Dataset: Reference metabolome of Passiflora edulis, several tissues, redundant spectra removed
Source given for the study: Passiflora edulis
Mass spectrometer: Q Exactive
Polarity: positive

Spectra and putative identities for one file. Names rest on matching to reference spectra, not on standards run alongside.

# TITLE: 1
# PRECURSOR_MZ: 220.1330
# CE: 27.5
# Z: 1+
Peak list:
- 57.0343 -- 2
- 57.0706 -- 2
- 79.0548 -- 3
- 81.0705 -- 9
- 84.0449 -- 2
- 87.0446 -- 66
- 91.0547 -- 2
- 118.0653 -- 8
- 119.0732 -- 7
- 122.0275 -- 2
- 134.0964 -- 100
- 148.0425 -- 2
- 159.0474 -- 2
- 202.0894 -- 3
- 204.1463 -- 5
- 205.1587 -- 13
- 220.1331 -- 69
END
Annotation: Composition C13H18NO2+; not identified further. Confidence 0.97.
Assigned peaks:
220.1331: C13H18NO2+ precursor
134.0964: C9H12N+
118.0653: C8H8N+
87.0446: C4H7O2+
81.0705: C6H9+

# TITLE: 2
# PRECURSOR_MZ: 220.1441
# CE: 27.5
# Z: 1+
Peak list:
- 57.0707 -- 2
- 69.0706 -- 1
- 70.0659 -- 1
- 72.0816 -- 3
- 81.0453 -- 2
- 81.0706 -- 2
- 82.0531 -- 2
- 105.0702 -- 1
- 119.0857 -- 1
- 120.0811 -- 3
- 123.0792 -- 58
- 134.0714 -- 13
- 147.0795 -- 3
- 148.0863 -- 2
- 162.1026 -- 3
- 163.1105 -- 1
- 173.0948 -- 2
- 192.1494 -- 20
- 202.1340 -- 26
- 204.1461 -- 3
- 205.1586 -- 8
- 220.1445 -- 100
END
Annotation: Ion C12H18N3O+; neutral C12H17N3O, RDBE 6; structure open.
Assigned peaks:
220.1445: C12H18N3O+ precursor
202.1340: C12H16N3+
192.1494: C11H18N3+
162.1026: C9H12N3+
134.0714: C7H8N3+
123.0792: C6H9N3+•
120.0811: C8H10N+
72.0816: C4H10N+

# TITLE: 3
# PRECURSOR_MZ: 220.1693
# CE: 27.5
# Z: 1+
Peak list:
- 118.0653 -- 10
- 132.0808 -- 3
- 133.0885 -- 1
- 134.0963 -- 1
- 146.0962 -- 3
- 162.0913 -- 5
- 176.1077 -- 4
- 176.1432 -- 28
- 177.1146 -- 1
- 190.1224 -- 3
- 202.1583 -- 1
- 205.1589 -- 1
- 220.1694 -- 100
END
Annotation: C14H22NO+; most likely C14H21NO as [M+H]+. No structure assigned. Confidence 0.98.
Assigned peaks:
220.1694: C14H22NO+ precursor
190.1224: C12H16NO+
176.1432: C12H18N+
176.1077: C11H14NO+
162.0913: C10H12NO+
146.0962: C10H12N+
132.0808: C9H10N+
118.0653: C8H8N+
Chance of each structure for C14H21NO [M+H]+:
4-(4-butylphenyl)morpholine, CCCCc1ccc(N2CCOCC2)cc1 0.14
4-[4-(2-methylpropyl)phenyl]morpholine, CC(C)Cc1ccc(N2CCOCC2)cc1 0.05
4-[3-(2-methylpropyl)phenyl]morpholine, CC(C)Cc1cccc(N2CCOCC2)c1 0.04
not listed 0.77

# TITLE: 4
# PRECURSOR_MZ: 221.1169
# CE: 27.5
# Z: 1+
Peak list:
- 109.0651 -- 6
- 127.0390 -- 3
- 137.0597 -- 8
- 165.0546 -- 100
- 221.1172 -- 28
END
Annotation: Composition C13H17O3+; not identified further. Confidence 1.00.
Assigned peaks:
221.1172: C13H17O3+ precursor
165.0546: C9H9O3+
137.0597: C8H9O2+
109.0651: C7H9O+

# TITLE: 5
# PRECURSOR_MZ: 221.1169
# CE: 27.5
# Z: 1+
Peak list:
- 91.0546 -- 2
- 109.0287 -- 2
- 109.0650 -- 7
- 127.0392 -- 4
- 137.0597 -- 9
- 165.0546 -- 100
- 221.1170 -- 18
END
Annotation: Composition C13H17O3+; not identified further. Confidence 0.99.
Assigned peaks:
221.1170: C13H17O3+ precursor
165.0546: C9H9O3+
137.0597: C8H9O2+
109.0650: C7H9O+

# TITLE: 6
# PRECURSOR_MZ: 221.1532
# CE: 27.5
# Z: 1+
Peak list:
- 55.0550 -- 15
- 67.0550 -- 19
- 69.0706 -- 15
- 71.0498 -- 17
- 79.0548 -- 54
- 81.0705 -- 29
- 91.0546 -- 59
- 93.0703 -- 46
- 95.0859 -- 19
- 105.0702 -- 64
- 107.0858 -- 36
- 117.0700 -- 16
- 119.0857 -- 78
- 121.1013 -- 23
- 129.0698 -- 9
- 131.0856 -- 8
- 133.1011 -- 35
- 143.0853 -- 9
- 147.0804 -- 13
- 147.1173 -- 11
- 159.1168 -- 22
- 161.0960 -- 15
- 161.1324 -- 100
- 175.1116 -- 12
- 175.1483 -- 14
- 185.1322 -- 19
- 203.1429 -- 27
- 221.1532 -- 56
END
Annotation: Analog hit: Walleminone | C=C1CC(O)C(O)C(C)C(=O)CC2C1CC2(C)C | [M+H-H2O]+ | delta -14.0157 | -CH2. 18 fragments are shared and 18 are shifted. That gives C14H21O2+. The link is tentative.
Assigned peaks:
221.1532: C14H21O2+ precursor
203.1429: C14H19O+
185.1322: C14H17+
175.1483: C13H19+
175.1116: C12H15O+
161.1324: C12H17+
161.0960: C11H13O+
159.1168: C12H15+
147.1173: C11H15+
147.0804: C10H11O+
143.0853: C11H11+
133.1011: C10H13+
131.0856: C10H11+
121.1013: C9H13+
119.0857: C9H11+
117.0700: C9H9+
107.0858: C8H11+
105.0702: C8H9+
95.0859: C7H11+
93.0703: C7H9+
91.0546: C7H7+
81.0705: C6H9+
79.0548: C6H7+
69.0706: C5H9+
67.0550: C5H7+
55.0550: C4H7+

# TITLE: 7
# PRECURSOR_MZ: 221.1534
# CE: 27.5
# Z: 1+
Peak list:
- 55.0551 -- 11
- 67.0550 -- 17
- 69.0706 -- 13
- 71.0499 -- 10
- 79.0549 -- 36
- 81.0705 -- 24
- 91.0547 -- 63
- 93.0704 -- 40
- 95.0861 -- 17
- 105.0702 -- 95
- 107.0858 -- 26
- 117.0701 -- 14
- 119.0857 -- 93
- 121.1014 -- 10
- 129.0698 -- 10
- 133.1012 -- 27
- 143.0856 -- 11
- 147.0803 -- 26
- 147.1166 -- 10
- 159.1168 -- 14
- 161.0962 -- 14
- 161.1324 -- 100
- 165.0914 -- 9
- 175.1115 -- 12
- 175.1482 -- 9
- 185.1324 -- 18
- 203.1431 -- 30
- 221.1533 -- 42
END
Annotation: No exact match. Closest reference: Walleminone, C=C1CC(O)C(O)C(C)C(=O)CC2C1CC2(C)C ([M+H-H2O]+ 235.1693), shifted by -14.0157 (-CH2). (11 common, 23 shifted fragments) That gives C14H21O2+. Treat the relationship as a lead only.
Assigned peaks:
221.1533: C14H21O2+ precursor
203.1431: C14H19O+
185.1324: C14H17+
175.1482: C13H19+
175.1115: C12H15O+
165.0914: C10H13O2+
161.1324: C12H17+
161.0962: C11H13O+
159.1168: C12H15+
147.1166: C11H15+
147.0803: C10H11O+
143.0856: C11H11+
133.1012: C10H13+
121.1014: C9H13+
119.0857: C9H11+
117.0701: C9H9+
107.0858: C8H11+
105.0702: C8H9+
95.0861: C7H11+
93.0704: C7H9+
91.0547: C7H7+
81.0705: C6H9+
79.0549: C6H7+
69.0706: C5H9+
67.0550: C5H7+
55.0551: C4H7+

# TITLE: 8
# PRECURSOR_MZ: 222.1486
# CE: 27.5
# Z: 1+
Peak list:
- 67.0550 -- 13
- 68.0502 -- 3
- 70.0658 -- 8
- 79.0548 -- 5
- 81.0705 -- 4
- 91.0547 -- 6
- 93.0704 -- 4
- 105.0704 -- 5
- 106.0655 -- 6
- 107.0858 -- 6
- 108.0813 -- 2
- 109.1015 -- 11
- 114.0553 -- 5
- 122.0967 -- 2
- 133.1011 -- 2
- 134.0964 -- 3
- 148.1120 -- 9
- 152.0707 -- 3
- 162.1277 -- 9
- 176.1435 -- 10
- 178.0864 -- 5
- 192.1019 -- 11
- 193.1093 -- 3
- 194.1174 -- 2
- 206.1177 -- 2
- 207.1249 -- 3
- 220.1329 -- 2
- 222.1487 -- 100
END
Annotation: Composition C13H20NO2+; not identified further. Confidence 0.98.
Assigned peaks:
222.1487: C13H20NO2+ precursor
207.1249: C12H17NO2+•
206.1177: C12H16NO2+
194.1174: C11H16NO2+
193.1093: C11H15NO2+•
192.1019: C11H14NO2+
178.0864: C10H12NO2+
176.1435: C12H18N+
162.1277: C11H16N+
152.0707: C8H10NO2+
148.1120: C10H14N+
134.0964: C9H12N+
133.1011: C10H13+
122.0967: C8H12N+
114.0553: C5H8NO2+
109.1015: C8H13+
108.0813: C7H10N+
107.0858: C8H11+
106.0655: C7H8N+
105.0704: C8H9+
93.0704: C7H9+
91.0547: C7H7+
81.0705: C6H9+
79.0548: C6H7+
70.0658: C4H8N+
68.0502: C4H6N+
67.0550: C5H7+

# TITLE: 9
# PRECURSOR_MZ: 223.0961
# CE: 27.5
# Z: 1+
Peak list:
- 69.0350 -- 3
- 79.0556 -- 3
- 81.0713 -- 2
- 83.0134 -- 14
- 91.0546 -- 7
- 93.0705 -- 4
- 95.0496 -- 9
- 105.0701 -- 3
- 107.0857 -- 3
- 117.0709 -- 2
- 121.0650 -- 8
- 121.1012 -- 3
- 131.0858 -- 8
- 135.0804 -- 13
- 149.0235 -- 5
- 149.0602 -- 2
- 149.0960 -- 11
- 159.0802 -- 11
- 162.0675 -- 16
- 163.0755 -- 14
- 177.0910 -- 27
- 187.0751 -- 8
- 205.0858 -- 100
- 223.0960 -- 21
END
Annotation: C12H15O4+; most likely C12H14O4 as [M+H]+. No structure assigned. Confidence 0.98.
Assigned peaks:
223.0960: C12H15O4+ precursor
205.0858: C12H13O3+
187.0751: C12H11O2+
177.0910: C11H13O2+
163.0755: C10H11O2+
162.0675: C10H10O2+•
159.0802: C11H11O+
149.0960: C10H13O+
149.0235: C8H5O3+
135.0804: C9H11O+
131.0858: C10H11+
121.0650: C8H9O+
95.0496: C6H7O+
93.0705: C7H9+
91.0546: C7H7+
83.0134: C4H3O2+

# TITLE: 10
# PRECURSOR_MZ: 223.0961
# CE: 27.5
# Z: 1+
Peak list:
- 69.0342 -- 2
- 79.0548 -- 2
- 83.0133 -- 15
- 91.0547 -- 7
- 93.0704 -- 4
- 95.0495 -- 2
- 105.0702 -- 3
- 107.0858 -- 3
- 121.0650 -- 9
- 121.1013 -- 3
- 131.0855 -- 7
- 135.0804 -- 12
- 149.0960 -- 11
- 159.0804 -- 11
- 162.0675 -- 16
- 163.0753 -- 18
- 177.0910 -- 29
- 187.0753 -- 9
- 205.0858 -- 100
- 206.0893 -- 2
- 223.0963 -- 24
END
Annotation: C12H15O4+; most likely C12H14O4 as [M+H]+. No structure assigned. Confidence 0.98.
Assigned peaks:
223.0963: C12H15O4+ precursor
205.0858: C12H13O3+
187.0753: C12H11O2+
177.0910: C11H13O2+
163.0753: C10H11O2+
162.0675: C10H10O2+•
159.0804: C11H11O+
149.0960: C10H13O+
135.0804: C9H11O+
131.0855: C10H11+
121.0650: C8H9O+
93.0704: C7H9+
91.0547: C7H7+
83.0133: C4H3O2+

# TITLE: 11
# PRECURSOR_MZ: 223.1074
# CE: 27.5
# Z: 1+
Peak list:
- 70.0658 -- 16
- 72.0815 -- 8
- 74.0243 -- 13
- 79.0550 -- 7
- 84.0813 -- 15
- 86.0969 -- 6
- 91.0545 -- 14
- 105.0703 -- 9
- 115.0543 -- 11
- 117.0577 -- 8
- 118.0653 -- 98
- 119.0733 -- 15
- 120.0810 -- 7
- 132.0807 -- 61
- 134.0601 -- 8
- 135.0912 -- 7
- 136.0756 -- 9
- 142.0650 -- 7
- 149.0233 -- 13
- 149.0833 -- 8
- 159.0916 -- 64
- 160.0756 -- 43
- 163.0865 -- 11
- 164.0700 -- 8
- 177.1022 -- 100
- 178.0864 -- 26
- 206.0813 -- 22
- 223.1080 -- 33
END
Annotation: C11H15N2O3+; most likely C11H14N2O3 as [M+H]+. No structure assigned. Confidence 0.89.
Assigned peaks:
223.1080: C11H15N2O3+ precursor
206.0813: C11H12NO3+
178.0864: C10H12NO2+
177.1022: C10H13N2O+
164.0700: C9H10NO2+
163.0865: C9H11N2O+
160.0756: C10H10NO+
159.0916: C10H11N2+
149.0233: C8H5O3+
142.0650: C10H8N+
136.0756: C8H10NO+
135.0912: C8H11N2+
134.0601: C8H8NO+
132.0807: C9H10N+
120.0810: C8H10N+
119.0733: C8H9N+•
118.0653: C8H8N+
115.0543: C9H7+
105.0703: C8H9+
91.0545: C7H7+
86.0969: C5H12N+
84.0813: C5H10N+
79.0550: C6H7+
74.0243: C2H4NO2+
72.0815: C4H10N+
70.0658: C4H8N+

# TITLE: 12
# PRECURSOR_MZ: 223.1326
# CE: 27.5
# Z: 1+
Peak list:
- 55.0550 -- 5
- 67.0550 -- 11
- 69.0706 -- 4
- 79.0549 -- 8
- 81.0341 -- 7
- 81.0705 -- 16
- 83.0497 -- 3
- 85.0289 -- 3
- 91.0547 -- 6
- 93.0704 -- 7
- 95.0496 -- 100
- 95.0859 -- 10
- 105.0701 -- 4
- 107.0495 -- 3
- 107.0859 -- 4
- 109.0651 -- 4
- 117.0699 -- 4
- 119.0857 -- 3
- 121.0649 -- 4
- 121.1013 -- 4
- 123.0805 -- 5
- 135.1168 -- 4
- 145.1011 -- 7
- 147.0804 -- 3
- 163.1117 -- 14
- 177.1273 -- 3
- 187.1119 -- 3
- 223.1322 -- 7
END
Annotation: Composition C13H19O3+; not identified further. Confidence 0.99.
Assigned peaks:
223.1322: C13H19O3+ precursor
163.1117: C11H15O+
145.1011: C11H13+
123.0805: C8H11O+
107.0859: C8H11+
105.0701: C8H9+
95.0859: C7H11+
95.0496: C6H7O+
93.0704: C7H9+
91.0547: C7H7+
81.0705: C6H9+
81.0341: C5H5O+
79.0549: C6H7+
69.0706: C5H9+
67.0550: C5H7+
55.0550: C4H7+

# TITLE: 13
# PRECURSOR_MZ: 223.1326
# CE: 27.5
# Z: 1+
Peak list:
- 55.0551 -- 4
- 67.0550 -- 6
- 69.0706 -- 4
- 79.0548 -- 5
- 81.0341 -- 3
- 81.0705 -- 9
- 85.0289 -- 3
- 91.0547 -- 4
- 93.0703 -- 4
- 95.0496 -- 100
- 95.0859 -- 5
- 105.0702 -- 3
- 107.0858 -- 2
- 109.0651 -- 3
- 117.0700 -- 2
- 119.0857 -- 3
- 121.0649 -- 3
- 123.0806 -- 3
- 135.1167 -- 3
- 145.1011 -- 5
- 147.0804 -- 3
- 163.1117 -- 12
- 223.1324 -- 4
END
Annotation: Composition C13H19O3+; not identified further. Confidence 0.99.
Assigned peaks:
223.1324: C13H19O3+ precursor
163.1117: C11H15O+
145.1011: C11H13+
95.0859: C7H11+
95.0496: C6H7O+
93.0703: C7H9+
91.0547: C7H7+
81.0705: C6H9+
79.0548: C6H7+
67.0550: C5H7+
55.0551: C4H7+

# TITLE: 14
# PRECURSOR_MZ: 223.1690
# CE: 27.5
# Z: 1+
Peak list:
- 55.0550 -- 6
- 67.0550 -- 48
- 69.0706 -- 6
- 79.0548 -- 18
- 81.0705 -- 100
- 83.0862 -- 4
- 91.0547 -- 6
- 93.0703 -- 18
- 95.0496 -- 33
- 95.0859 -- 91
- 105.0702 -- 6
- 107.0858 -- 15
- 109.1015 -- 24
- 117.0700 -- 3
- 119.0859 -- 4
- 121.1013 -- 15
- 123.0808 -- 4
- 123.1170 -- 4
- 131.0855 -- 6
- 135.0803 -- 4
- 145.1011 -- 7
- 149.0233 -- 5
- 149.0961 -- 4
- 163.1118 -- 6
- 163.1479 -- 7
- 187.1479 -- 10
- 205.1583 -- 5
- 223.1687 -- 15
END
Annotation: Composition C14H23O2+; not identified further. Confidence 1.00.
Assigned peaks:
223.1687: C14H23O2+ precursor
205.1583: C14H21O+
187.1479: C14H19+
163.1479: C12H19+
163.1118: C11H15O+
145.1011: C11H13+
123.0808: C8H11O+
121.1013: C9H13+
119.0859: C9H11+
109.1015: C8H13+
107.0858: C8H11+
105.0702: C8H9+
95.0859: C7H11+
95.0496: C6H7O+
93.0703: C7H9+
91.0547: C7H7+
81.0705: C6H9+
79.0548: C6H7+
69.0706: C5H9+
67.0550: C5H7+
55.0550: C4H7+

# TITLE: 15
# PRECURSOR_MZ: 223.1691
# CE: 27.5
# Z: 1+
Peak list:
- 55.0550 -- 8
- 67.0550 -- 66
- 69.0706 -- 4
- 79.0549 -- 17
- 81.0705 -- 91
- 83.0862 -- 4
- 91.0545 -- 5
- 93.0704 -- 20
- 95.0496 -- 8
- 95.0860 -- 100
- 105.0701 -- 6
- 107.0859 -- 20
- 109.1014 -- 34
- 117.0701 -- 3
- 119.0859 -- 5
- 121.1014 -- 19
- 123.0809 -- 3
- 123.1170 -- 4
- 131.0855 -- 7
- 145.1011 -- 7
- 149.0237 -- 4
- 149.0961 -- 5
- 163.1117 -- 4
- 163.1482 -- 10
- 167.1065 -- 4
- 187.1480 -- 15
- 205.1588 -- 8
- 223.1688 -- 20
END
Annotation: Composition C14H23O2+; not identified further. Confidence 1.00.
Assigned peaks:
223.1688: C14H23O2+ precursor
205.1588: C14H21O+
187.1480: C14H19+
163.1482: C12H19+
149.0961: C10H13O+
145.1011: C11H13+
123.1170: C9H15+
121.1014: C9H13+
119.0859: C9H11+
109.1014: C8H13+
107.0859: C8H11+
105.0701: C8H9+
95.0860: C7H11+
95.0496: C6H7O+
93.0704: C7H9+
91.0545: C7H7+
83.0862: C6H11+
81.0705: C6H9+
79.0549: C6H7+
67.0550: C5H7+
55.0550: C4H7+

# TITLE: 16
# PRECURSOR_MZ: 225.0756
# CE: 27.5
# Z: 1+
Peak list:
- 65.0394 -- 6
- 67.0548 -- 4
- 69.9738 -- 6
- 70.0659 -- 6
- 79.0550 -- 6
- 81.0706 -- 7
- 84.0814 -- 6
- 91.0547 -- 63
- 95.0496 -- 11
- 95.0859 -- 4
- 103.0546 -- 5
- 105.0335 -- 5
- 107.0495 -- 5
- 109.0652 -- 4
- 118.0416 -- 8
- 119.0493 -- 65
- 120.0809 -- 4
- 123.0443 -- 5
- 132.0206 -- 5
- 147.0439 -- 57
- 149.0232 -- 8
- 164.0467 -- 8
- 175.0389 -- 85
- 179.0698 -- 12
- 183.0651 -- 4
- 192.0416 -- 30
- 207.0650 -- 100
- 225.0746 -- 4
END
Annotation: C11H12O5, seen as [M+H]+. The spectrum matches Sinapic acid, COc1cc(C=CC(=O)O)cc(OC)c1O (MSI level 2). Isomers are not excluded. Belongs to Cinnamic acids and derivatives.
Assigned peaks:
225.0746: C11H13O5+ precursor
207.0650: C11H11O4+
192.0416: C10H8O4+•
183.0651: C9H11O4+
179.0698: C10H11O3+
175.0389: C10H7O3+
149.0232: C8H5O3+
147.0439: C9H7O2+ coumaroyl acylium
123.0443: C7H7O2+
119.0493: C8H7O+
107.0495: C7H7O+
105.0335: C7H5O+
103.0546: C8H7+
95.0496: C6H7O+
91.0547: C7H7+ benzyl/tropylium
65.0394: C5H5+

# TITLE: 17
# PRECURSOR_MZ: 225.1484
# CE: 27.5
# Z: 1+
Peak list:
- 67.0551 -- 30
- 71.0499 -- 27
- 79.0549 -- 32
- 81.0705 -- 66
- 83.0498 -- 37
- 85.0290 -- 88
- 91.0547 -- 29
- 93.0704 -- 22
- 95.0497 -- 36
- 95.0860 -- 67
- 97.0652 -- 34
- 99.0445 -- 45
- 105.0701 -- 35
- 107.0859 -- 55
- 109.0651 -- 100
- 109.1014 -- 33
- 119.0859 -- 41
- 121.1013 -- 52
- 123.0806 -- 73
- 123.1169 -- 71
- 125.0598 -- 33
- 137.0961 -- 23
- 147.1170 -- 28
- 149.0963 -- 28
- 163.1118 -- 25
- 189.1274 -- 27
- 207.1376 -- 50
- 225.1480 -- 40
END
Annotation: C13H21O3+; most likely C13H20O3 as [M+H]+. No structure assigned. Confidence 0.86.
Assigned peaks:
225.1480: C13H21O3+ precursor
207.1376: C13H19O2+
189.1274: C13H17O+
163.1118: C11H15O+
149.0963: C10H13O+
147.1170: C11H15+
137.0961: C9H13O+
125.0598: C7H9O2+
123.1169: C9H15+
123.0806: C8H11O+
121.1013: C9H13+
119.0859: C9H11+
109.1014: C8H13+
109.0651: C7H9O+
107.0859: C8H11+
105.0701: C8H9+
99.0445: C5H7O2+
97.0652: C6H9O+
95.0860: C7H11+
95.0497: C6H7O+
93.0704: C7H9+
91.0547: C7H7+
85.0290: C4H5O2+
83.0498: C5H7O+
81.0705: C6H9+
79.0549: C6H7+
71.0499: C4H7O+
67.0551: C5H7+

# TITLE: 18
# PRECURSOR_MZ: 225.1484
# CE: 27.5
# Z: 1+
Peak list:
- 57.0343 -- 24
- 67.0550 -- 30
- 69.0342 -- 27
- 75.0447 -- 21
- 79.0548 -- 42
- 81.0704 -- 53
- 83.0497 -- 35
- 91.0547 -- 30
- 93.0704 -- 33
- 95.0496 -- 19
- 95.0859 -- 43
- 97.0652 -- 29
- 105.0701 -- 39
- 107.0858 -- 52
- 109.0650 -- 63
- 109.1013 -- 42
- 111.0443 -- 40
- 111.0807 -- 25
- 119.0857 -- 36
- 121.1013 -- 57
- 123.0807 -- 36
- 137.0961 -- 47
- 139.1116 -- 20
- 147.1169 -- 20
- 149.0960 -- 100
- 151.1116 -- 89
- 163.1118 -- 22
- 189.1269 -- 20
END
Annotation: C13H21O3+; most likely C13H20O3 as [M+H]+. No structure assigned. Confidence 0.91.
Assigned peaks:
189.1269: C13H17O+
163.1118: C11H15O+
151.1116: C10H15O+
149.0960: C10H13O+
147.1169: C11H15+
139.1116: C9H15O+
137.0961: C9H13O+
123.0807: C8H11O+
121.1013: C9H13+
119.0857: C9H11+
111.0807: C7H11O+
111.0443: C6H7O2+
109.1013: C8H13+
109.0650: C7H9O+
107.0858: C8H11+
105.0701: C8H9+
97.0652: C6H9O+
95.0859: C7H11+
95.0496: C6H7O+
93.0704: C7H9+
91.0547: C7H7+
83.0497: C5H7O+
81.0704: C6H9+
79.0548: C6H7+
75.0447: C3H7O2+
69.0342: C4H5O+
67.0550: C5H7+
57.0343: C3H5O+

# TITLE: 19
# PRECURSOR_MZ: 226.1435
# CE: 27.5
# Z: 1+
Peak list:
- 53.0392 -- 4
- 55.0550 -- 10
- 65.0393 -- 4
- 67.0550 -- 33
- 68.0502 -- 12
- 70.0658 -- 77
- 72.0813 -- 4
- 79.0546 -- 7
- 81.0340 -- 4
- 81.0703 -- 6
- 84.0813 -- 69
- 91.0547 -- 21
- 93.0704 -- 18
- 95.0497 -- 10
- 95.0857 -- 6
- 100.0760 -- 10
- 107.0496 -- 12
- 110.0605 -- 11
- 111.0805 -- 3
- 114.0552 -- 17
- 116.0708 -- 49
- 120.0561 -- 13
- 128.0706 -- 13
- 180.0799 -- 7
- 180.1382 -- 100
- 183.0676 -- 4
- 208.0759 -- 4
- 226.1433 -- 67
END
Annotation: C12H20NO3+; most likely C12H19NO3 as [M+H]+. No structure assigned. Likely class: Carboxylic acids and derivatives. Confidence 0.93.
Assigned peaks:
226.1433: C12H20NO3+ precursor
180.1382: C11H18NO+
128.0706: C6H10NO2+
116.0708: C5H10NO2+
114.0552: C5H8NO2+
110.0605: C6H8NO+
107.0496: C7H7O+
100.0760: C5H10NO+
95.0857: C7H11+
95.0497: C6H7O+
93.0704: C7H9+
91.0547: C7H7+
84.0813: C5H10N+
81.0703: C6H9+
79.0546: C6H7+
70.0658: C4H8N+
68.0502: C4H6N+
67.0550: C5H7+
65.0393: C5H5+
55.0550: C4H7+
53.0392: C4H5+

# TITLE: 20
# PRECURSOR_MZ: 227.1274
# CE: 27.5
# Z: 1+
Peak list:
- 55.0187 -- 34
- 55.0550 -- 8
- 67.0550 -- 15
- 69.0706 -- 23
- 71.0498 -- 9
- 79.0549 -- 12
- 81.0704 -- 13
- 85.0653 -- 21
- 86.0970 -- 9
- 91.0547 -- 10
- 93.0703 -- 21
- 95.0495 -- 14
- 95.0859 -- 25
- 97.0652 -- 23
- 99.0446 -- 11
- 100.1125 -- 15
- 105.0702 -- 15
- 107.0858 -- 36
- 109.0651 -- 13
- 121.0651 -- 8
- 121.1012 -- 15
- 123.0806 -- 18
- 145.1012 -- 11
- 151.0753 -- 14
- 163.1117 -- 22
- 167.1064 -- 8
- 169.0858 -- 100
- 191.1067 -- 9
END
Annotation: C12H19O4+; most likely C12H18O4 as [M+H]+. No structure assigned. Confidence 0.91.
Assigned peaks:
191.1067: C12H15O2+
169.0858: C9H13O3+
167.1064: C10H15O2+
163.1117: C11H15O+
151.0753: C9H11O2+
145.1012: C11H13+
123.0806: C8H11O+
121.1012: C9H13+
121.0651: C8H9O+
109.0651: C7H9O+
107.0858: C8H11+
105.0702: C8H9+
99.0446: C5H7O2+
97.0652: C6H9O+
95.0859: C7H11+
95.0495: C6H7O+
93.0703: C7H9+
91.0547: C7H7+
85.0653: C5H9O+
81.0704: C6H9+
79.0549: C6H7+
71.0498: C4H7O+
69.0706: C5H9+
67.0550: C5H7+
55.0550: C4H7+
55.0187: C3H3O+

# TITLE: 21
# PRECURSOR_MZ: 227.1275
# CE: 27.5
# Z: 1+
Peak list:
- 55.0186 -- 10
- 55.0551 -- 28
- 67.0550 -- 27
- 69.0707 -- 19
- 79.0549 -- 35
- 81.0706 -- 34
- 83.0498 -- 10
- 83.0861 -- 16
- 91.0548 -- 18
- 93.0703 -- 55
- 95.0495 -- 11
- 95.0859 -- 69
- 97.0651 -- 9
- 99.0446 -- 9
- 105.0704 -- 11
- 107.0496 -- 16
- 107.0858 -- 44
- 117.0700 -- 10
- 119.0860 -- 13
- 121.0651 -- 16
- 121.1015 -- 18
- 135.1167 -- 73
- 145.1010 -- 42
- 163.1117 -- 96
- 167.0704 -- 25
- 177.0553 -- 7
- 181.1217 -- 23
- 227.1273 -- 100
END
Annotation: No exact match. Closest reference: Dihydroactinidiolide, CC1(C)CCCC2(C)OC(=O)C=C12 ([M+H]+ 181.1223), shifted by +46.0055 (+CH2O2). (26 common, 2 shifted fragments) So [M+H]+ of C12H18O4. The link is tentative.
Assigned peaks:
227.1273: C12H19O4+ precursor
181.1217: C11H17O2+
167.0704: C9H11O3+
163.1117: C11H15O+
145.1010: C11H13+
135.1167: C10H15+
121.1015: C9H13+
121.0651: C8H9O+
119.0860: C9H11+
117.0700: C9H9+
107.0858: C8H11+
107.0496: C7H7O+
105.0704: C8H9+
99.0446: C5H7O2+
97.0651: C6H9O+
95.0859: C7H11+
95.0495: C6H7O+
93.0703: C7H9+
91.0548: C7H7+
83.0498: C5H7O+
81.0706: C6H9+
79.0549: C6H7+
69.0707: C5H9+
67.0550: C5H7+
55.0551: C4H7+
55.0186: C3H3O+

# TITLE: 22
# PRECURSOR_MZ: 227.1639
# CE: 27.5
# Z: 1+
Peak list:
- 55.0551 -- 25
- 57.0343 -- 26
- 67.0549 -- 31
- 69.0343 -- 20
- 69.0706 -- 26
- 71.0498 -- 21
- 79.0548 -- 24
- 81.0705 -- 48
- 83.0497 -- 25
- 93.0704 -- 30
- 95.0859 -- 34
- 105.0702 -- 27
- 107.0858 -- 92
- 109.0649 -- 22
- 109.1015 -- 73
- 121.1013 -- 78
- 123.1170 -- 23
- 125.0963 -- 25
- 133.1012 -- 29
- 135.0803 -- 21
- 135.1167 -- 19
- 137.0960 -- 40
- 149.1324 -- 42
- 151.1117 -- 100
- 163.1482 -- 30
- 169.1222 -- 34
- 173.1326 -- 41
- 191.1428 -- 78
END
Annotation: C13H23O3+; most likely C13H22O3 as [M+H]+. No structure assigned. Confidence 0.97.
Assigned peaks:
191.1428: C13H19O+
173.1326: C13H17+
169.1222: C10H17O2+
163.1482: C12H19+
151.1117: C10H15O+
149.1324: C11H17+
137.0960: C9H13O+
135.1167: C10H15+
133.1012: C10H13+
125.0963: C8H13O+
123.1170: C9H15+
121.1013: C9H13+
109.1015: C8H13+
109.0649: C7H9O+
107.0858: C8H11+
105.0702: C8H9+
95.0859: C7H11+
93.0704: C7H9+
83.0497: C5H7O+
81.0705: C6H9+
79.0548: C6H7+
71.0498: C4H7O+
69.0706: C5H9+
69.0343: C4H5O+
67.0549: C5H7+
57.0343: C3H5O+
55.0551: C4H7+
